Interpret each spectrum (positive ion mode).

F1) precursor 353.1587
{"peaks": [[81.070,12.9,"C6H9+"],[93.070,6.7,"C7H9+"],[95.085,17.6,"C7H11+"],[107.085,8.6,"C8H11+"],[109.101,12.4,"C8H13+"],[121.101,8.1,"C9H13+"],[123.117,12.3,"C9H15+"],[137.132,8.8,"C10H17+"],[149.132,7.9,"C11H17+"],[151.148,10.3,"C11H19+"],[161.132,5.8,"C12H17+"],[163.039,5.0,"C9H7O3+"],[163.148,10.6,"C12H19+"],[177.054,7.1,"C10H9O3+"],[191.070,5.5,"C11H11O3+"],[203.142,6.8,"C14H19O+"],[217.159,5.4,"C15H21O+"],[227.143,10.3,"C16H19O+"],[232.145,6.5,"C15H20O2+•"],[233.153,6.0,"C15H21O2+"],[243.138,9.1,"C16H19O2+"],[245.153,28.7,"C16H21O2+"],[253.121,4.9,"C17H17O2+"],[255.137,9.2,"C17H19O2+ (loss of CH6O5)"],[261.148,10.3,"C16H21O3+ (loss of C2H4O4)"],[263.164,30.6,"C16H23O3+ (loss of C2H2O4)"],[271.132,20.8,"C17H19O3+ (loss of CH6O4)"],[273.148,23.3,"C17H21O3+ (loss of CH4O4)"],[278.151,12.1,"C16H22O4+•"],[289.142,20.3,"C17H21O4+ (loss of CH2O2 + H2O)"],[291.158,6.5,"C17H23O4+ (loss of CH2O3)"],[299.127,9.1,"C18H19O4+ (loss of 3 H2O)"],[307.153,30.8,"C17H23O5+ (loss of CH2O2)"],[317.138,15.0,"C18H21O5+ (loss of 2 H2O)"],[335.148,33.2,"C18H23O6+ (loss of H2O)"],[353.159,100.0,"precursor"]]}
ID: Ion formula C18H25O7+; adduct and structure open. Estimated probability 1.00. Elutes at 328 s.

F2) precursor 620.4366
{"peaks": [[57.070,31.8,"C4H9+"],[59.049,5.7],[73.029,11.3,"C3H5O2+"],[73.065,3.2],[87.044,19.3,"C4H7O2+"],[89.060,100.0,"C4H9O2+"],[94.070,3.4],[101.060,4.4],[103.076,3.4],[107.070,2.9,"C4H11O3+"],[121.065,14.5,"C8H9O+"],[131.070,4.2,"C6H11O3+"],[133.086,58.6],[135.080,3.1,"C9H11O+"],[147.080,9.4,"C10H11O+"],[149.097,3.0,"C10H13O+"],[165.091,5.7,"C10H13O2+"],[177.112,12.6],[209.117,2.9,"C12H17O3+"],[221.137,3.1,"C10H21O5+"],[233.190,13.8,"C16H25O+"],[274.916,2.5],[277.216,20.0,"C18H29O2+"],[386.678,3.2],[603.407,4.7],[620.434,59.0,"precursor"]]}
ID: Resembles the [M+NH4]+ spectrum of Nonoxynol-9 (CCCCCCCCCc1ccc(OCCOCCOCCOCCOCCOCCOCCOCCOCCO)cc1, m/z 634.4525); the precursor differs by -CH2. (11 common, 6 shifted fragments) That gives C32H58O10 ([M+NH4]+). Likely change: one CH2 fewer (demethylated form or lower homolog). The link is tentative. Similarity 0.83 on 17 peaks. Elutes at 558 s.

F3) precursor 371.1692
{"peaks": [[55.055,11.5,"C4H7+"],[57.070,11.9,"C4H9+"],[67.054,17.4,"C5H7+"],[69.070,28.1,"C5H9+"],[81.070,48.4,"C6H9+"],[83.085,18.4,"C6H11+"],[93.070,12.6,"C7H9+"],[95.085,75.0,"C7H11+"],[107.085,14.2,"C8H11+"],[109.101,35.0,"C8H13+"],[121.101,12.0,"C9H13+"],[123.117,33.6,"C9H15+"],[137.132,33.2,"C10H17+"],[149.132,11.5,"C11H17+"],[151.148,68.1,"C11H19+"],[163.148,18.2,"C12H19+"],[175.148,14.3,"C13H19+"],[221.153,15.7,"C14H21O2+"],[233.153,17.0,"C15H21O2+"],[239.164,12.0,"C14H23O3+"],[243.137,15.6,"C16H19O2+"],[245.153,27.4,"C16H21O2+"],[251.164,11.6,"C15H23O3+"],[261.148,19.3,"C16H21O3+"],[263.164,33.7,"C16H23O3+"],[271.132,23.6,"C17H19O3+"],[273.148,21.7,"C17H21O3+ (loss of CH6O5)"],[279.158,12.8,"C16H23O4+ (loss of C2H4O4)"],[281.174,20.5,"C16H25O4+ (loss of C2H2O4)"],[289.143,29.5,"C17H21O4+ (loss of CH6O4)"],[307.153,28.2,"C17H23O5+ (loss of CH2O2 + H2O)"],[317.137,18.4,"C18H21O5+ (loss of 3 H2O)"],[325.164,45.2,"C17H25O6+ (loss of CH2O2)"],[335.148,42.9,"C18H23O6+ (loss of 2 H2O)"],[353.159,47.6,"C18H25O7+ (loss of H2O)"],[371.170,100.0,"precursor"]]}
ID: Ion formula C18H27O8+; adduct and structure open. Estimated probability 0.99. Elutes at 328 s.

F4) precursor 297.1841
{"peaks": [[69.070,6.1,"C5H9+"],[81.070,3.5,"C6H9+"],[155.085,4.8,"C12H11+"],[167.085,3.2,"C13H11+"],[169.101,1.7,"C13H13+"],[171.080,1.5,"C12H11O+"],[181.100,1.6,"C14H13+"],[187.075,2.8,"C12H11O2+"],[189.091,1.5,"C12H13O2+"],[195.116,1.8,"C15H15+"],[197.095,2.5,"C14H13O+"],[197.132,1.8,"C15H17+"],[199.075,4.5,"C13H11O2+ (loss of C7H14)"],[199.112,1.9,"C14H15O+ (loss of C6H10O)"],[209.132,15.7,"C16H17+ (loss of C4H8O2)"],[211.148,6.7,"C16H19+ (loss of C4H6O2)"],[213.090,2.1,"C14H13O2+ (loss of C6H12)"],[213.126,3.6,"C15H17O+ (loss of C5H8O)"],[214.134,2.6,"C15H18O+•"],[215.106,5.8,"C14H15O2+ (loss of C6H10)"],[227.108,2.7],[227.143,3.4,"C16H19O+ (loss of C4H6O)"],[229.122,24.1,"C15H17O2+ (loss of C5H8)"],[236.119,0.8],[237.127,8.7,"C17H17O+ (loss of C3H8O)"],[239.142,1.8,"C17H19O+ (loss of C3H6O)"],[241.122,4.3,"C16H17O2+ (loss of C4H8)"],[241.159,1.9,"C17H21O+ (loss of C3H4O)"],[251.179,8.5,"C19H23+ (loss of CH2O2)"],[254.128,1.4],[255.138,11.0,"C17H19O2+ (loss of C3H6)"],[255.172,2.6],[256.263,1.5],[269.189,9.6,"C19H25O+ (loss of CO)"],[279.173,7.1,"C20H23O+ (loss of H2O)"],[297.184,100.0,"precursor"]]}
ID: Ion formula C20H25O2+; adduct and structure open. Estimated probability 1.00. Elutes at 573 s.

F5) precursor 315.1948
{"peaks": [[55.055,55.1,"C4H7+"],[83.086,100.0,"C6H11+"],[213.127,5.0,"C15H17O+"],[215.106,3.3],[229.122,7.0,"C15H17O2+ (loss of C5H10O)"],[231.101,3.5],[232.109,4.6],[233.117,6.4,"C14H17O3+ (loss of C6H10)"],[255.137,2.6],[269.189,3.8],[279.174,2.1],[297.184,12.0,"C20H25O2+ (loss of H2O)"],[315.195,59.9,"precursor"]]}
ID: Ion formula C20H27O3+; adduct and structure open. Estimated probability 1.00. Elutes at 572 s.

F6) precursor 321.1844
{"peaks": [[57.070,28.1,"C4H9+"],[91.054,35.7,"C7H7+"],[95.085,2.7,"C7H11+"],[105.033,1.2],[105.070,2.4,"C8H9+"],[117.070,1.5,"C9H9+"],[129.070,2.8,"C10H9+"],[131.085,0.9],[133.065,1.4],[133.101,3.0],[141.070,6.0,"C11H9+"],[143.085,2.0,"C11H11+"],[145.064,0.8],[157.101,4.6,"C12H13+"],[161.060,0.7],[167.085,1.8,"C13H11+"],[169.065,8.5,"C12H9O+"],[171.117,1.2],[173.059,0.8],[184.125,0.8],[187.075,8.3,"C12H11O2+"],[189.090,0.9],[197.132,0.9],[203.106,5.2,"C13H15O2+"],[205.101,1.3],[219.117,9.5,"C17H15+"],[229.100,0.8],[247.111,7.9,"C18H15O+ (loss of C4H10O)"],[265.122,21.7,"C18H17O2+ (loss of C4H8)"],[275.178,1.8,"C21H23+ (loss of CH2O2)"],[303.174,0.9],[321.184,100.0,"precursor"]]}
ID: Ion formula C22H25O2+; adduct and structure open. Estimated probability 1.00. Elutes at 569 s.

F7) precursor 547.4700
{"peaks": [[55.055,11.8,"C4H7+"],[57.070,8.4,"C4H9+"],[67.054,21.7,"C5H7+"],[69.070,23.2,"C5H9+"],[71.086,5.0,"C5H11+"],[79.054,5.5,"C6H7+"],[81.070,32.8,"C6H9+"],[82.073,1.0],[83.085,19.1,"C6H11+"],[85.065,2.1,"C5H9O+"],[85.101,1.5,"C6H13+"],[91.054,1.0],[93.070,10.1,"C7H9+"],[95.085,27.4,"C7H11+"],[96.089,1.0],[97.064,1.8,"C6H9O+"],[97.101,12.4,"C7H13+"],[107.085,8.5,"C8H11+"],[109.101,14.6,"C8H13+"],[111.080,1.6,"C7H11O+"],[111.117,3.7,"C8H15+"],[119.085,1.0],[121.101,17.2,"C9H13+"],[123.117,8.5,"C9H15+"],[125.096,1.0],[135.117,13.7,"C10H15+"],[137.132,4.1,"C10H17+"],[149.132,4.9,"C11H17+"],[219.210,3.6,"C16H27+"],[237.221,6.9,"C16H29O+"],[332.372,1.3],[409.689,0.9],[411.232,1.0],[447.346,1.4,"C28H47O4+"],[459.291,1.0],[547.471,100.0,"precursor"]]}
ID: Ion C35H63O4+, likely [M+H-H2O]+ of C35H64O5; structure open. Estimated probability 0.95. Elutes at 593 s.

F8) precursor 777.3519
{"peaks": [[67.054,3.2],[69.070,5.4,"C5H9+"],[81.070,10.2,"C6H9+"],[83.086,3.2],[95.085,17.3,"C7H11+"],[109.101,9.3,"C8H13+"],[123.117,9.4,"C9H15+"],[137.132,9.5,"C10H17+"],[151.148,19.3,"C11H19+"],[175.148,3.3],[193.159,3.9],[221.153,5.2,"C14H21O2+"],[239.164,6.0,"C14H23O3+"],[243.138,4.2,"C16H19O2+"],[245.153,3.9],[261.148,4.3,"C16H21O3+"],[263.164,3.0],[271.132,5.6,"C17H19O3+"],[273.148,4.6,"C17H21O3+"],[289.142,4.0],[291.159,3.5],[307.153,4.0],[335.147,9.7],[343.175,5.7,"C17H27O7+"],[353.159,22.2,"C18H25O7+"],[371.169,100.0,"C18H27O8+"],[389.179,10.1]]}
ID: Ion formula C36H57O18+; adduct and structure open. Estimated probability 0.93. Elutes at 329 s.

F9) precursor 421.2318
{"peaks": [[141.088,1.0,"C6H14NaO2+"],[146.981,18.6,"C2H5NaO4P+"],[203.044,3.0,"C6H13NaO4P+"],[221.055,5.6,"C6H15NaO5P+"],[321.143,15.3,"C12H27NaO6P+"],[421.232,100.0,"precursor"]]}
ID: Ion C18H39NaO7P+, likely [M+Na]+ of C18H39O7P; structure open. Class: Organic phosphoric acids and derivatives. Estimated probability 1.00. Elutes at 562 s.
Candidates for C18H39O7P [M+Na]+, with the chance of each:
Tri(butoxyethyl)phosphate, CCCCOCCOP(=O)(OCCOCCCC)OCCOCCCC: 0.17
not listed: 0.83

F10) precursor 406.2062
{"peaks": [[67.054,5.7,"C5H7+"],[69.070,13.5,"C5H9+"],[81.070,23.7,"C6H9+"],[83.086,5.4,"C6H11+"],[95.085,33.7,"C7H11+"],[97.101,5.1,"C7H13+"],[105.018,5.2,"C3H5O4+"],[109.101,19.0,"C8H13+"],[123.117,24.4,"C9H15+"],[137.132,23.1,"C10H17+"],[151.148,42.5,"C11H19+"],[175.147,8.0,"C13H19+"],[193.159,7.1,"C13H21O+"],[203.144,5.1,"C14H19O+"],[221.153,8.5,"C14H21O2+"],[239.164,16.0,"C14H23O3+"],[243.137,6.9,"C16H19O2+"],[245.153,12.0,"C16H21O2+"],[251.163,7.3,"C15H23O3+"],[261.147,7.5,"C16H21O3+"],[263.164,8.8,"C16H23O3+"],[269.174,10.0,"C15H25O4+"],[271.132,10.4,"C17H19O3+"],[273.148,9.6,"C17H21O3+"],[279.157,6.7],[283.080,4.8],[289.142,11.2,"C17H21O4+"],[291.158,10.1,"C17H23O4+"],[297.096,6.2],[307.153,11.9,"C17H23O5+ (loss of CH9NO4)"],[317.137,9.8,"C18H21O5+ (loss of H11NO4)"],[325.164,10.2,"C17H25O6+ (loss of CH7NO3)"],[335.148,33.2,"C18H23O6+ (loss of H9NO3)"],[343.175,13.7,"C17H27O7+ (loss of CH5NO2)"],[353.159,67.6,"C18H25O7+ (loss of 2 H2O + NH3)"],[371.169,100.0,"C18H27O8+ (loss of H2O + NH3)"]]}
ID: Ion formula C18H32NO9+; adduct and structure open. Estimated probability 0.99. Elutes at 328 s.

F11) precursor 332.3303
{"peaks": [[58.065,10.9,"C3H8N+"],[91.054,31.5,"C7H7+"],[240.268,14.6,"C16H34N+ (loss of C7H8)"],[332.330,100.0,"precursor"]]}
ID: [M]+ of C23H42N: Benzyl-dimethyl-tetradecylammonium, CCCCCCCCCCCCCC[N+](C)(C)Cc1ccccc1, or an isomer much like it. Estimated probability 0.97. Elutes at 594 s.
Candidates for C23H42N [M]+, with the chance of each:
Benzyl-dimethyl-tetradecylammonium, CCCCCCCCCCCCCC[N+](C)(C)Cc1ccccc1: 0.97
not listed: 0.03

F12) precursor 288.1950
{"peaks": [[57.070,5.4,"C4H9+"],[148.075,3.4,"C9H10NO+"],[176.070,18.5,"C10H10NO2+"],[204.138,3.6,"C13H18NO+ (loss of C5H8O)"],[232.133,33.9,"C14H18NO2+ (loss of C4H8)"],[260.201,1.0],[288.195,100.0,"precursor"]]}
ID: Ion formula C18H26NO2+; adduct and structure open. Estimated probability 1.00. Elutes at 570 s.

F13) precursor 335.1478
{"peaks": [[81.070,5.5,"C6H9+"],[93.070,6.5,"C7H9+"],[95.085,8.7,"C7H11+"],[107.085,6.6,"C8H11+"],[109.101,6.4,"C8H13+"],[121.101,4.8,"C9H13+"],[135.116,6.0,"C10H15+"],[143.085,5.3,"C11H11+"],[149.132,6.0,"C11H17+"],[157.101,6.0,"C12H13+"],[161.132,6.2,"C12H17+"],[171.080,4.9,"C12H11O+"],[185.096,4.7,"C13H13O+"],[185.132,7.2,"C14H17+"],[187.148,4.6,"C14H19+"],[201.054,4.7,"C12H9O3+"],[203.143,9.0,"C14H19O+"],[214.135,8.4,"C15H18O+•"],[215.070,6.6,"C13H11O3+"],[215.143,4.7,"C15H19O+"],[217.086,4.4,"C13H13O3+"],[225.127,4.5,"C16H17O+"],[227.143,14.5,"C16H19O+"],[243.137,13.0,"C16H19O2+ (loss of C2H4O4)"],[245.153,10.8,"C16H21O2+ (loss of C2H2O4)"],[253.122,7.6,"C17H17O2+ (loss of CH6O4)"],[255.137,15.3,"C17H19O2+ (loss of CH4O4)"],[260.140,8.4,"C16H20O3+•"],[261.148,7.5,"C16H21O3+ (loss of C2H2O3)"],[271.132,19.1,"C17H19O3+ (loss of CH2O2 + H2O)"],[273.148,20.6,"C17H21O3+ (loss of CH2O3)"],[289.142,18.9,"C17H21O4+ (loss of CH2O2)"],[291.158,6.5,"C17H23O4+ (loss of CO2)"],[299.127,10.9,"C18H19O4+ (loss of 2 H2O)"],[317.138,18.6,"C18H21O5+ (loss of H2O)"],[335.148,100.0,"precursor"]]}
ID: Ion formula C18H23O6+; adduct and structure open. Estimated probability 1.00. Possibly an in-source product of F10. Elutes at 329 s.

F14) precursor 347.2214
{"peaks": [[67.054,1.0],[69.070,0.9],[81.070,2.7,"C6H9+"],[83.049,4.0,"C5H7O+"],[91.054,1.2,"C7H7+"],[95.049,0.9],[95.086,1.0],[119.085,1.8,"C9H11+"],[123.080,1.1],[133.101,0.9],[139.039,19.3,"C7H7O3+"],[147.080,1.4,"C10H11O+"],[151.075,1.4,"C9H11O2+"],[167.070,1.1,"C9H11O3+"],[174.068,1.6],[175.147,1.5,"C13H19+"],[179.070,3.7,"C10H11O3+"],[193.085,1.3,"C11H13O3+"],[205.085,0.9],[206.094,2.6],[207.101,27.0,"C12H15O3+"],[219.101,1.4,"C13H15O3+"],[329.210,1.4],[347.221,100.0,"precursor"]]}
ID: Ion formula C21H31O4+; adduct and structure open. Estimated probability 1.00. Elutes at 557 s.

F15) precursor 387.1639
{"peaks": [[57.034,27.6,"C3H5O+"],[67.054,5.5,"C5H7+"],[81.070,12.2,"C6H9+"],[85.065,7.0,"C5H9O+"],[93.070,6.5,"C7H9+"],[95.085,15.2,"C7H11+"],[97.101,3.3,"C7H13+"],[107.085,6.8,"C8H11+"],[109.101,7.5,"C8H13+"],[111.080,4.1,"C7H11O+"],[119.085,7.6,"C9H11+"],[121.101,5.4,"C9H13+"],[125.096,3.6,"C8H13O+"],[131.085,3.3,"C10H11+"],[133.101,7.3],[135.116,6.7,"C10H15+"],[147.080,3.3,"C10H11O+"],[149.132,5.9,"C11H17+"],[161.096,3.3,"C11H13O+"],[163.148,11.3,"C12H19+"],[173.132,7.5,"C13H17+"],[191.142,6.7,"C13H19O+"],[209.153,11.6,"C13H21O2+"],[215.143,3.5,"C15H19O+"],[219.137,3.7,"C14H19O2+"],[243.137,4.4,"C16H19O2+"],[251.163,3.5,"C15H23O3+"],[255.158,16.9,"C14H23O4+"],[261.148,9.7,"C16H21O3+"],[277.142,3.1],[279.158,17.1,"C16H23O4+"],[297.168,7.5,"C16H25O5+ (loss of C2H2O4)"],[341.159,9.9,"C17H25O7+ (loss of CH2O2)"],[359.169,8.3,"C17H27O8+ (loss of CO)"],[369.153,11.0,"C18H25O8+ (loss of H2O)"],[387.164,100.0,"precursor"]]}
ID: Best ion formula, uncertain: C18H27O9+. Estimated probability 0.89. Elutes at 341 s.

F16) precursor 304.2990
{"peaks": [[58.065,10.3,"C3H8N+"],[91.054,30.9,"C7H7+"],[212.237,15.8,"C14H30N+ (loss of C7H8)"],[304.299,100.0,"precursor"]]}
ID: [M]+ of C21H38N: Benzododecinium, CCCCCCCCCCCC[N+](C)(C)Cc1ccccc1, or an isomer much like it. Class: Benzene and substituted derivatives. Estimated probability 0.97. Elutes at 558 s.
Candidates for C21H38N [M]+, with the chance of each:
Benzododecinium, CCCCCCCCCCCC[N+](C)(C)Cc1ccccc1: 0.97
not listed: 0.03

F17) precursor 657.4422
{"peaks": [[59.050,9.2],[73.029,2.3],[86.096,45.3,"C5H12N+"],[89.060,10.4],[120.966,2.1],[133.086,3.1],[186.149,19.7,"C10H20NO2+"],[196.133,100.0,"C11H18NO2+"],[214.143,56.0,"C11H20NO3+"],[314.196,10.5,"C16H28NO5+"],[479.516,2.0],[640.420,20.8],[657.435,14.1,"precursor"]]}
ID: Neutral formula C33H57N3O9 ([M+NH4]+); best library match Enniatin B, SMILES CC(C)C1OC(=O)C(C(C)C)N(C)C(=O)C(C(C)C)OC(=O)C(C(C)C)N(C)C(=O)C(C(C)C)OC(=O)C(C(C)C)N(C)C1=O. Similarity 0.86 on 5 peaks. Elutes at 588 s.

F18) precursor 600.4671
{"peaks": [[57.070,23.7,"C4H9+"],[71.086,22.4,"C5H11+"],[73.065,8.1,"C4H9O+"],[85.101,18.0,"C6H13+"],[87.044,7.2],[89.060,100.0,"C4H9O2+"],[99.117,2.0],[117.091,7.3,"C6H13O2+"],[133.086,47.2],[177.112,13.0],[257.248,2.2,"C16H33O2+"],[583.442,11.8,"C30H63O10+ (loss of NH3)"],[600.468,53.4,"precursor"]]}
ID: C30H62O10, seen as [M+NH4]+. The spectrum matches Polidocanol, CCCCCCCCCCCCOCCOCCOCCOCCOCCOCCOCCOCCOCCO (MSI level 2). Chain isomers are possible. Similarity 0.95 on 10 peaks. Elutes at 584 s.

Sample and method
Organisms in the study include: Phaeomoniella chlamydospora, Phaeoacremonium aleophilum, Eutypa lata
MS platform: Q Exactive
Material: fungal culture extract
Study: Fungal Siderophores
